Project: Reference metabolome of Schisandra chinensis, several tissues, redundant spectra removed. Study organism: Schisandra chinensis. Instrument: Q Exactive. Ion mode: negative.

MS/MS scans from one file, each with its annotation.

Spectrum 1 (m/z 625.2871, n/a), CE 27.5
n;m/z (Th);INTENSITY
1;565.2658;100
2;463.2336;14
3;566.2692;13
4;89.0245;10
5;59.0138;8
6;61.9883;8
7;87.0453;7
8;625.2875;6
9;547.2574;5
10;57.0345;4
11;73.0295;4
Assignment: Ion formula C31H45O13-; adduct and structure open. Estimated probability 0.96.
Peaks:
57.0345 C3H5O-
59.0138 C2H3O2-
73.0295 C3H5O2-
87.0453 C4H7O2-
89.0245 C3H5O3-
463.2336 C25H35O8- (C6H10O5 lost)
547.2574 C29H39O10- (C2H6O3 lost)
565.2658 C29H41O11- (C2H4O2 lost)
625.2875 precursor

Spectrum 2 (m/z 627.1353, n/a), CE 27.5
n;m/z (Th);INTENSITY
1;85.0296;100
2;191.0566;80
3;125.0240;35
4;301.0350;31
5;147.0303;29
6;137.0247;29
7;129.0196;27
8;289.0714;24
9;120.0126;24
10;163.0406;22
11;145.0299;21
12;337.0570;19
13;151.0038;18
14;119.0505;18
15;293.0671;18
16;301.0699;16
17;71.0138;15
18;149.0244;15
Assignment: C30H27O15-; most likely C30H28O15 as [M-H]-. No structure assigned. Estimated probability 0.99.
Peaks:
71.0138 C3H3O2-
85.0296 C4H5O2-
119.0505 C8H7O-
125.0240 C6H5O3-
129.0196 C5H5O4-
137.0247 C7H5O3-
145.0299 C9H5O2-
147.0303 C5H7O5-
149.0244 C8H5O3-
163.0406 C9H7O3-
191.0566 C7H11O6-
289.0714 C15H13O6-
293.0671 C14H13O7-
301.0350 C15H9O7-
337.0570 C15H13O9-

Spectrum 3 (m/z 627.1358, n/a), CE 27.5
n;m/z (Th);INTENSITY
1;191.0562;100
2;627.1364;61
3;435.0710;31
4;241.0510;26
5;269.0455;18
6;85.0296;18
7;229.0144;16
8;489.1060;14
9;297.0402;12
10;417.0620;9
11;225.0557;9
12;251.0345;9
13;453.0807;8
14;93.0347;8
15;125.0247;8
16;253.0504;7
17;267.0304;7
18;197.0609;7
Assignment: Ion formula C30H27O15-; adduct and structure open. Estimated probability 0.99.
Peaks:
85.0296 C4H5O2-
93.0347 C6H5O-
125.0247 C6H5O3-
191.0562 C7H11O6-
197.0609 C13H9O2-
225.0557 C14H9O3-
241.0510 C14H9O4-
253.0504 C15H9O4-
269.0455 C15H9O5-
297.0402 C16H9O6-
417.0620 C23H13O8-
489.1060 C23H21O12- (C7H6O3 lost)
627.1364 precursor

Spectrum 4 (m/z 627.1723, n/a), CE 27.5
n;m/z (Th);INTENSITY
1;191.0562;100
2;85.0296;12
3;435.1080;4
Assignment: Formula C31H32O14 ([M-H]-), rings plus double bonds: 16. No structure assigned.
Peaks:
85.0296 C4H5O2-
191.0562 C7H11O6-
435.1080 C24H19O8- (C7H12O6 lost)

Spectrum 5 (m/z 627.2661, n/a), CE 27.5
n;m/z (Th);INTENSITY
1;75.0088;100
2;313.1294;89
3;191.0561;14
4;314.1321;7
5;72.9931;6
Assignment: Ion formula probably C30H43O14-. Estimated probability 0.81.
Peaks:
72.9931 C2HO3-
75.0088 C2H3O3-
191.0561 C7H11O6-
313.1294 C15H21O7-

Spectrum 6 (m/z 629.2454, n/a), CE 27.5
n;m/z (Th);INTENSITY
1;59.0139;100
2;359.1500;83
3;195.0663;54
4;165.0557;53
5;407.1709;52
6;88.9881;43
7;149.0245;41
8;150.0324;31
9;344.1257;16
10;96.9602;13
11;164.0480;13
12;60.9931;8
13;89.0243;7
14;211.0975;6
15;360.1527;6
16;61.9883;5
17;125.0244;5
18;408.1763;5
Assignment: C29H41O15-; most likely C27H38O13 as [M+CH3COO]-. No structure assigned. Estimated probability 0.95.
Peaks:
59.0139 C2H3O2-
60.9931 CHO3-
88.9881 C2HO4-
89.0243 C3H5O3-
125.0244 C6H5O3-
149.0245 C8H5O3-
150.0324 C8H6O3-•
164.0480 C9H8O3-•
165.0557 C9H9O3-
195.0663 C10H11O4-
211.0975 C11H15O4-
359.1500 C20H23O6-
407.1709 C21H27O8-
Structure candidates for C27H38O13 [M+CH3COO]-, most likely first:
COc1cc(C(O)C(CO)Oc2c(OC)cc(CCCO)cc2OC)ccc1OC1OC(CO)C(O)C(O)C1O (0.49)
something else (0.51)

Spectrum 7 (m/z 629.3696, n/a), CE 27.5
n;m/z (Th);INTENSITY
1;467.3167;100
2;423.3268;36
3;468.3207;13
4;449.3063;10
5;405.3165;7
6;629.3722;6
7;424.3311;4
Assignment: C36H53O9-; most likely C36H54O9 as [M-H]-. No structure assigned. Estimated probability 0.96.
Peaks:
405.3165 C29H41O-
423.3268 C29H43O2-
449.3063 C30H41O3- (C6H12O6 lost)
467.3167 C30H43O4- (C6H10O5 lost)
629.3722 precursor

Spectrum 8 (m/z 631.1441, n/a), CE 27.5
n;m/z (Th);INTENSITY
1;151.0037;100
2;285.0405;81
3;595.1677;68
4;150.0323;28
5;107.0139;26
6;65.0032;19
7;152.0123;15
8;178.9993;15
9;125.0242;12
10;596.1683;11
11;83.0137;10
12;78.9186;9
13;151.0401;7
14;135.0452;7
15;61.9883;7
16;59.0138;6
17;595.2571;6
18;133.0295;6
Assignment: C27H32ClO15-; most likely C27H32O15 as [M+Cl]-. No structure assigned. Likely class: Flavonoids. Estimated probability 0.99.
Peaks:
59.0138 C2H3O2-
65.0032 C4HO-
83.0137 C4H3O2-
125.0242 C6H5O3-
133.0295 C8H5O2-
135.0452 C8H7O2-
150.0323 C8H6O3-•
151.0401 C8H7O3-
152.0123 C7H4O4-•
285.0405 C15H9O6-
595.1677 C27H31O15- (HCl lost)

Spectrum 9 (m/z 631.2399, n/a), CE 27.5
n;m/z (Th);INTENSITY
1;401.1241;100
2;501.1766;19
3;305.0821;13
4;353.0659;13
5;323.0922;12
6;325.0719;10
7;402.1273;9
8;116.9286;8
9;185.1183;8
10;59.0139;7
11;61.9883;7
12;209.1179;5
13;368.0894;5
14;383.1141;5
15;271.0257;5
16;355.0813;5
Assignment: Ion formula C32H39O13-; adduct and structure open. Estimated probability 0.91.
Peaks:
59.0139 C2H3O2-
185.1183 C10H17O3-
209.1179 C12H17O3-
305.0821 C19H13O4-
323.0922 C19H15O5-
325.0719 C18H13O6-
383.1141 C21H19O7-
401.1241 C21H21O8-
501.1766 C26H29O10- (C6H10O3 lost)

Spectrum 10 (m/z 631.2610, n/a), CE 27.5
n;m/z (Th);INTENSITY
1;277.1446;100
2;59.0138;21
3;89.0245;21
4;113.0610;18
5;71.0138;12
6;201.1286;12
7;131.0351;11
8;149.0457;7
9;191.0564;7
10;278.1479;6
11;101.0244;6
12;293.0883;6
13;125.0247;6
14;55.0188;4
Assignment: Ion formula probably C29H43O15-. Estimated probability 0.81.
Peaks:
55.0188 C3H3O-
59.0138 C2H3O2-
71.0138 C3H3O2-
89.0245 C3H5O3-
101.0244 C4H5O3-
113.0610 C6H9O2-
125.0247 C6H5O3-
131.0351 C5H7O4-
149.0457 C5H9O5-
191.0564 C7H11O6-
201.1286 C14H17O-
277.1446 C16H21O4-
293.0883 C11H17O9-

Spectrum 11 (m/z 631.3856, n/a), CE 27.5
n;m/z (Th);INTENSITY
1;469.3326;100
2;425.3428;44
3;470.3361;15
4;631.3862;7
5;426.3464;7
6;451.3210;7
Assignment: C36H55O9-; most likely C36H56O9 as [M-H]-. No structure assigned. Estimated probability 0.97.
Peaks:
425.3428 C29H45O2-
469.3326 C30H45O4- (C6H10O5 lost)
631.3862 precursor

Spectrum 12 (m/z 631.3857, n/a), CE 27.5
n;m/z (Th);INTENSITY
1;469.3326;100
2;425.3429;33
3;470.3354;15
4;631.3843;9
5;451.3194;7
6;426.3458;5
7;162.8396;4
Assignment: C36H55O9-; most likely C36H56O9 as [M-H]-. No structure assigned. Estimated probability 0.97.
Peaks:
425.3429 C29H45O2-
469.3326 C30H45O4- (C6H10O5 lost)
631.3843 precursor

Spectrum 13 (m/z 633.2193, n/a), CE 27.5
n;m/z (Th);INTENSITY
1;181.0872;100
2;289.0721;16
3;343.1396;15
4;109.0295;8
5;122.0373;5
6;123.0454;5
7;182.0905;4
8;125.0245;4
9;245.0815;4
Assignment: Ion formula C31H37O14-; adduct and structure open. Estimated probability 0.97.
Peaks:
109.0295 C6H5O2-
123.0454 C7H7O2-
125.0245 C6H5O3-
181.0872 C10H13O3-
245.0815 C14H13O4-
289.0721 C15H13O6-
343.1396 C16H23O8-

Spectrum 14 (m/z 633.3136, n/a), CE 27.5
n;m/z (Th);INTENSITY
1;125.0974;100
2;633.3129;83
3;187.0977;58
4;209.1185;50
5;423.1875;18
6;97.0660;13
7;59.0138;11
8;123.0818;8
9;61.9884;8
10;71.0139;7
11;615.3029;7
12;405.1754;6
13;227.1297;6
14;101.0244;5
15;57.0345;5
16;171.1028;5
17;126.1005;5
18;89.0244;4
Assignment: C30H49O14-; most likely C30H50O14 as [M-H]-. No structure assigned. Estimated probability 0.98.
Peaks:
57.0345 C3H5O-
59.0138 C2H3O2-
71.0139 C3H3O2-
89.0244 C3H5O3-
97.0660 C6H9O-
101.0244 C4H5O3-
123.0818 C8H11O-
125.0974 C8H13O-
171.1028 C9H15O3-
187.0977 C9H15O4-
209.1185 C12H17O3-
227.1297 C12H19O4-
423.1875 C18H31O11-
615.3029 C30H47O13- (H2O lost)
633.3129 precursor

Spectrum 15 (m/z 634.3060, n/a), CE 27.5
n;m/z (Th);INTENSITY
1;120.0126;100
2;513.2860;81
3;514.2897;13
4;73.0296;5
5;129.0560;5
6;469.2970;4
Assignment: Ion formula C33H48NO9S-; adduct and structure open. Estimated probability 1.00.
Peaks:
73.0296 C3H5O2-
120.0126 C3H6NO2S-
129.0560 C6H9O3-
469.2970 C29H41O5- (C4H7NO4S lost)
513.2860 C30H41O7- (C3H7NO2S lost)

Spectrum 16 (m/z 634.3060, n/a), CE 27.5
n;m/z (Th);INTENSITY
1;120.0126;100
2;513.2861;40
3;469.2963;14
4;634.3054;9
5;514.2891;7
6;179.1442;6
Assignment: Ion formula C33H48NO9S-; adduct and structure open. Estimated probability 1.00.
Peaks:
120.0126 C3H6NO2S-
179.1442 C12H19O-
469.2963 C29H41O5- (C4H7NO4S lost)
513.2861 C30H41O7- (C3H7NO2S lost)
634.3054 precursor

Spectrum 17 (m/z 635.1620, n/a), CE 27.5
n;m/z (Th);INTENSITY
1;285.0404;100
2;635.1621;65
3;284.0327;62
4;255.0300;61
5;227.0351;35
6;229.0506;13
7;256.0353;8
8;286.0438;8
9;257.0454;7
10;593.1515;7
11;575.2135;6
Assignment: C29H31O16-; most likely C29H32O16 as [M-H]-. No structure assigned. Estimated probability 0.96.
Peaks:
227.0351 C13H7O4-
229.0506 C13H9O4-
257.0454 C14H9O5-
284.0327 C15H8O6-•
285.0404 C15H9O6-
593.1515 C27H29O15- (C2H2O lost)
635.1621 precursor
Structure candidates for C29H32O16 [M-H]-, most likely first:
CC(=O)OCC1OC(Oc2c(-c3ccc(O)cc3)oc3cc(O)cc(O)c3c2=O)C(OC2OC(C)C(O)C(O)C2O)C(O)C1O (in silico) (0.13)
Multiflorin A, CC(=O)OCC1OC(OC2C(C)OC(Oc3c(-c4ccc(O)cc4)oc4cc(O)cc(O)c4c3=O)C(O)C2O)C(O)C(O)C1O (0.04)
something else (0.83)

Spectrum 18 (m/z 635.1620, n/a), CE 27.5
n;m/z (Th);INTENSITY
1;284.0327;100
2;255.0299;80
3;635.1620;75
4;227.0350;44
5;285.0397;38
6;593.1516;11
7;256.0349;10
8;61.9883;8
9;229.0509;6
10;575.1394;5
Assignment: C29H31O16-; most likely C29H32O16 as [M-H]-. No structure assigned. Estimated probability 0.99.
Peaks:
227.0350 C13H7O4-
229.0509 C13H9O4-
284.0327 C15H8O6-•
593.1516 C27H29O15- (C2H2O lost)
635.1620 precursor
Structure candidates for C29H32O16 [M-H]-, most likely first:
CC(=O)OCC1OC(Oc2c(-c3ccc(O)cc3)oc3cc(O)cc(O)c3c2=O)C(OC2OC(C)C(O)C(O)C2O)C(O)C1O (in silico) (0.13)
Multiflorin A, CC(=O)OCC1OC(OC2C(C)OC(Oc3c(-c4ccc(O)cc4)oc4cc(O)cc(O)c4c3=O)C(O)C2O)C(O)C(O)C1O (0.04)
something else (0.83)

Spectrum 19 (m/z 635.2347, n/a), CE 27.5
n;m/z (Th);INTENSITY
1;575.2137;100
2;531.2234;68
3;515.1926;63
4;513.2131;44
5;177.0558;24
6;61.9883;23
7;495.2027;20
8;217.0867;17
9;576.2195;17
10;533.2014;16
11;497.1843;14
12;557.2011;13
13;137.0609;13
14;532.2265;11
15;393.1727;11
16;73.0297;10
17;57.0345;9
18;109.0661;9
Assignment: Ion formula C31H39O14-; adduct and structure open. Estimated probability 0.99.
Peaks:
57.0345 C3H5O-
73.0297 C3H5O2-
109.0661 C7H9O-
137.0609 C8H9O2-
177.0558 C10H9O3-
217.0867 C13H13O3-
393.1727 C24H25O5-
495.2027 C28H31O8- (C3H8O6 lost)
513.2131 C28H33O9- (C3H6O5 lost)
515.1926 C27H31O10- (C4H8O4 lost)
531.2234 C28H35O10- (C3H4O4 lost)
575.2137 C29H35O12- (C2H4O2 lost)

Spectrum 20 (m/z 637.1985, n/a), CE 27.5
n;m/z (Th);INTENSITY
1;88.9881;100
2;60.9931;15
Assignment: Ion formula probably C26H37O18-. Estimated probability 0.51.
Peaks:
60.9931 CHO3-
88.9881 C2HO4-

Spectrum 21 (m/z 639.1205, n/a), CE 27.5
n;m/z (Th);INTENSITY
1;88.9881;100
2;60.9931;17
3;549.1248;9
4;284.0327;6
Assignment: Ion formula probably C27H27O18-. Estimated probability 0.69.
Peaks:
60.9931 CHO3-
88.9881 C2HO4-
549.1248 C25H25O14- (C2H2O4 lost)

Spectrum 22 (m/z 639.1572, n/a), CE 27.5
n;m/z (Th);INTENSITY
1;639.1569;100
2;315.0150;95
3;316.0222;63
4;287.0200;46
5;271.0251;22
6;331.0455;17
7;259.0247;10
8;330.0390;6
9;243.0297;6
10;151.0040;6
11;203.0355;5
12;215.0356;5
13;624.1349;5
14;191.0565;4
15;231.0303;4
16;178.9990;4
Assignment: C28H31O17-; most likely C28H32O17 as [M-H]-. No structure assigned. Estimated probability 0.97.
Peaks:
191.0565 C7H11O6-
203.0355 C11H7O4-
215.0356 C12H7O4-
231.0303 C12H7O5-
243.0297 C13H7O5-
259.0247 C13H7O6-
316.0222 C15H8O8-•
331.0455 C16H11O8-
639.1569 precursor

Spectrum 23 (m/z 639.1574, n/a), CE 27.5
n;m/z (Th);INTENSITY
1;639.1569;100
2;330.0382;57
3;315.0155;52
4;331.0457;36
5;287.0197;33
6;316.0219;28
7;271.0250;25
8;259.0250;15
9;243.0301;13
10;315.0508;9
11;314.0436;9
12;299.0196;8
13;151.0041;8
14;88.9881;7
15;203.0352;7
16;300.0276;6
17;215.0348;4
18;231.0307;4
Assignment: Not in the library, but it fragments like a known compound (COc1cc(-c2oc3cc(O)cc(O)c3c(=O)c2OCC2OC(OC3OC(C)C(O)C(O)C3O)C(O)C(O)C2O)ccc1O) offset by +15.9949 = +O. (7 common, 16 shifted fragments) Likely C28H32O17, observed as [M-H]-. Likely change: an extra oxygen (hydroxylated or oxidized form). The scaffold is a hypothesis.
Peaks:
203.0352 C11H7O4-
215.0348 C12H7O4-
231.0307 C12H7O5-
243.0301 C13H7O5-
259.0250 C13H7O6-
314.0436 C16H10O7-•
315.0508 C16H11O7-
330.0382 C16H10O8-•
331.0457 C16H11O8-
639.1569 precursor

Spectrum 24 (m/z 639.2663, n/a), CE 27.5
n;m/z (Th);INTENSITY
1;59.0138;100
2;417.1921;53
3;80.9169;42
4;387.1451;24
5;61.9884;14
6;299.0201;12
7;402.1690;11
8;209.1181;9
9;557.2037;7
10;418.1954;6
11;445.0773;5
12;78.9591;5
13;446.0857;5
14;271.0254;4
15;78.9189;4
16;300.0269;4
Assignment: Ion formula C31H43O14-; adduct and structure open. Estimated probability 0.97.
Peaks:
59.0138 C2H3O2-
209.1181 C12H17O3-
387.1451 C21H23O7-
402.1690 C22H26O7-•
417.1921 C23H29O7-
557.2037 C29H33O11- (C2H10O3 lost)

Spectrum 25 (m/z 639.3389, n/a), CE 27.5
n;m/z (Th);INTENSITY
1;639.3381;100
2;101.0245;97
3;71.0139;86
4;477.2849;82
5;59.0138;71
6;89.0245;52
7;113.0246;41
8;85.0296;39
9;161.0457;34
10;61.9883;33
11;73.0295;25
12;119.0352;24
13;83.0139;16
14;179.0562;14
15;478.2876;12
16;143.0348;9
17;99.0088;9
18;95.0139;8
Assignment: Ion formula C33H51O12-; adduct and structure open. Estimated probability 0.98.
Peaks:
59.0138 C2H3O2-
71.0139 C3H3O2-
73.0295 C3H5O2-
83.0139 C4H3O2-
85.0296 C4H5O2-
89.0245 C3H5O3-
95.0139 C5H3O2-
99.0088 C4H3O3-
101.0245 C4H5O3-
113.0246 C5H5O3-
119.0352 C4H7O4-
143.0348 C6H7O4-
161.0457 C6H9O5-
179.0562 C6H11O6-
639.3381 precursor

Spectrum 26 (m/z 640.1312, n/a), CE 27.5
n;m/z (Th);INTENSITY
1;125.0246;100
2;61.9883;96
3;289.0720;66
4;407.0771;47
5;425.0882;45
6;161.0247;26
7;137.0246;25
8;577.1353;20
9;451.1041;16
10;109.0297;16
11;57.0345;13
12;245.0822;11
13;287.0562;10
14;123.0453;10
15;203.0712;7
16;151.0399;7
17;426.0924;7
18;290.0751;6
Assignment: Ion formula probably C30H26NO15-. Estimated probability 0.77.
Peaks:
57.0345 C3H5O-
109.0297 C6H5O2-
123.0453 C7H7O2-
125.0246 C6H5O3-
137.0246 C7H5O3-
151.0399 C8H7O3-
161.0247 C9H5O3-
203.0712 C12H11O3-
245.0822 C14H13O4-
287.0562 C15H11O6-
289.0720 C15H13O6-
407.0771 C22H15O8-
425.0882 C22H17O9-
451.1041 C24H19O9- (C6H7NO6 lost)

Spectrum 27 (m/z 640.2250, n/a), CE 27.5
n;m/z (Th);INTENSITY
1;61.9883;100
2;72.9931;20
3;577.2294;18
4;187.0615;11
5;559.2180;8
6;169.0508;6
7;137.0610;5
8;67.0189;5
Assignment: Precursor ion composition C29H38NO15-; no structure assigned.
Peaks:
67.0189 C4H3O-
72.9931 C2HO3-
137.0610 C8H9O2-
169.0508 C8H9O4-
187.0615 C8H11O5-

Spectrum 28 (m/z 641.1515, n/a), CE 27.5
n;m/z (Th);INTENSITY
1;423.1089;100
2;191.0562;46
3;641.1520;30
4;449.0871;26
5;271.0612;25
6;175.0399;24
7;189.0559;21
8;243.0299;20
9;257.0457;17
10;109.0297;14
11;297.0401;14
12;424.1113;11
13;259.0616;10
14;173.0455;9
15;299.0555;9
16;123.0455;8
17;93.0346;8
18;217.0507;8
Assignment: Ion formula C31H29O15-; adduct and structure open. Estimated probability 0.99.
Peaks:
93.0346 C6H5O-
109.0297 C6H5O2-
123.0455 C7H7O2-
173.0455 C7H9O5-
175.0399 C10H7O3-
189.0559 C11H9O3-
191.0562 C7H11O6-
217.0507 C12H9O4-
243.0299 C13H7O5-
257.0457 C14H9O5-
259.0616 C14H11O5-
271.0612 C15H11O5-
297.0401 C16H9O6-
423.1089 C23H19O8-
449.0871 C24H17O9- (C7H12O6 lost)
641.1520 precursor

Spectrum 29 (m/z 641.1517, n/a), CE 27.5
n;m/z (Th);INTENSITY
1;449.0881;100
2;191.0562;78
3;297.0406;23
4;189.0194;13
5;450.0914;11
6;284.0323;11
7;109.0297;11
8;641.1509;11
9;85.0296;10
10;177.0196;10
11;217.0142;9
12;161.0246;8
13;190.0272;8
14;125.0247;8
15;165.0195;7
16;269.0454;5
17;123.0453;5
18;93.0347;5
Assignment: Ion formula C31H29O15-; adduct and structure open. Estimated probability 1.00.
Peaks:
85.0296 C4H5O2-
93.0347 C6H5O-
109.0297 C6H5O2-
123.0453 C7H7O2-
125.0247 C6H5O3-
161.0246 C9H5O3-
165.0195 C8H5O4-
177.0196 C9H5O4-
191.0562 C7H11O6-
269.0454 C15H9O5-
284.0323 C15H8O6-•
297.0406 C16H9O6-
449.0881 C24H17O9- (C7H12O6 lost)
641.1509 precursor
